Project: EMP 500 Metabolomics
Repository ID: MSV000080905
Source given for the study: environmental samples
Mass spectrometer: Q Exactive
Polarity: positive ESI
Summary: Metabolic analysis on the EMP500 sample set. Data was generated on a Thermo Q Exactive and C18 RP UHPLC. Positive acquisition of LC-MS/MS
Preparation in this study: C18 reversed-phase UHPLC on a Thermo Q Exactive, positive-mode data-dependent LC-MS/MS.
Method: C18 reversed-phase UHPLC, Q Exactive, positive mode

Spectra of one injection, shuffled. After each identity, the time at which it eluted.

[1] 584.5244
above 60% of base peak: m/z 299.2575 [C18H35O3+]
25-60%: m/z 57.0704 [C4H9+], 67.0547 [C5H7+], 69.0702 [C5H9+], 71.0858 [C5H11+], 81.0700 [C6H9+], 83.0857 [C6H11+], 95.0855 [C7H11+], 97.1012 [C7H13+], 109.1013 [C8H13+], 111.1169 [C8H15+], 123.1168 [C9H15+], 141.1274 [C9H17O+], 245.2265 [C18H29+], 263.2362 [C18H31O+]
5-25%: m/z 107.0855 [C8H11+], 121.1013, 133.1011, 149.1325 [C11H17+], 253.2535 [C17H33O+], 271.2267 [C16H31O3+], 281.2469 [C18H33O2+]
[2] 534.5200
above 60% of base peak: m/z 278.2838 [C19H36N+]
25-60%: m/z 264.2681 [C18H34N+]
5-25%: m/z 266.2826, 279.2893, 282.2785 [C18H36NO+], 296.2956 [C19H38NO+]
below 5%: m/z 85.9368, 149.1320, 248.1344, 403.1888
[3] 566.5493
above 60% of base peak: m/z 278.2838 [C19H36N+]
5-25%: m/z 82.0654 [C5H8N+], 266.2834 [C18H36N+], 279.2875, 282.2780 [C18H36NO+], 296.2944 [C19H38NO+], 310.3083, 548.5405 [C36H70NO2+ loss of H2O]
below 5%: m/z 95.0854, 281.2957, 283.2820, 299.3075
[4] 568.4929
above 60% of base peak: m/z 76.0395 [C2H6NO2+]
25-60%: m/z 326.2687 [C19H36NO3+]
5-25%: m/z 57.0704 [C4H9+], 67.0546 [C5H7+], 69.0702 [C5H9+], 81.0700 [C6H9+], 83.0856 [C6H11+], 93.0697 [C7H9+], 95.0855 [C7H11+], 97.1012 [C7H13+], 109.1013 [C8H13+], 111.1167 [C8H15+], 121.1011, 135.1166, 149.1327 [C11H17+], 233.2262 [C17H29+], 251.2362 [C17H31O+], 344.2804 [C19H38NO4+]
below 5%: m/z 71.0859, 107.0855 [C8H11+], 123.1172 [C9H15+], 137.1324
[5] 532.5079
above 60% of base peak: m/z 262.2526 [C18H32N+], 276.2677 [C19H34N+]
5-25%: m/z 93.0702 [C7H9+], 94.0654 [C6H8N+], 107.0854 [C8H11+], 109.1015 [C8H13+], 135.1165, 211.7945, 264.2686 [C18H34N+], 264.9195

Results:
1 (584.5244): C35H70NO5+; most likely C35H66O5 as [M+NH4]+. No structure assigned. Confidence 0.73. Retention 7.0 min.
2 (534.5200): Lipid Cer 35:1;O2 (C35H69NO3, [M+H-H2O]+); chains and positions are not fixed. Retention 7.6 min.
3 (566.5493): C36H72NO3+; most likely C36H71NO3 as [M+H]+. No structure assigned. Likely class: Sphingolipids. Confidence 0.96. Retention 7.8 min.
4 (568.4929): The ion is C34H66NO5+. Likely class: Carboxylic acids and derivatives. Confidence 1.00. Retention 7.0 min.
5 (532.5079): The ion is C35H66NO2+. Likely class: Fatty Acyls. Confidence 1.00. Retention 7.1 min.
